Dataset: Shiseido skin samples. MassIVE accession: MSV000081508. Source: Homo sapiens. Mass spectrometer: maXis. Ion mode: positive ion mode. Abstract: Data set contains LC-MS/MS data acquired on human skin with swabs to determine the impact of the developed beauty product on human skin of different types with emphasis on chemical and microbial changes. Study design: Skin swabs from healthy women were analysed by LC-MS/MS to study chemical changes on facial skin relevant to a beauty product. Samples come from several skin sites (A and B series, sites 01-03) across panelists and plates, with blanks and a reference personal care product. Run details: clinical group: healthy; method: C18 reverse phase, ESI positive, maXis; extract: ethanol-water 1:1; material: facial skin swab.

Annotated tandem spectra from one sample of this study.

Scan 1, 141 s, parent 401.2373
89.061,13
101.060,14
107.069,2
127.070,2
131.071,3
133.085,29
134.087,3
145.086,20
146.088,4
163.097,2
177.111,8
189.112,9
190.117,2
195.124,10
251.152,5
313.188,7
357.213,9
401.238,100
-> Main product ions: 145.086 C7H13O3+, 133.085 C6H13O3+, 101.060 C5H9O2+. C17H37O10+; most likely C17H36O10 as [M+H]+. No structure assigned.

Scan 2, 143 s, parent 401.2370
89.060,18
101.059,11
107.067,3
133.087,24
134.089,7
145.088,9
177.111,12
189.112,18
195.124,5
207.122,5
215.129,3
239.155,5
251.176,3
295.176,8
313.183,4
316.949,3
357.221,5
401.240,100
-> Fragment formulas: 189.112 C9H17O4+, 177.111 C8H17O4+, 145.088 C7H13O3+, 133.087 C6H13O3+, 101.059 C5H9O2+, 89.060 C4H9O2+. C17H37O10+; most likely C17H36O10 as [M+H]+. No structure assigned.

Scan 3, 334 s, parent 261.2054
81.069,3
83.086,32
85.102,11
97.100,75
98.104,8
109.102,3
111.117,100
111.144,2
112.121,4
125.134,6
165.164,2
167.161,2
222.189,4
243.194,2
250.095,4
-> Fragments: 111.117 C8H15+, 97.100 C7H13+. Tentative composition C14H29O4+.
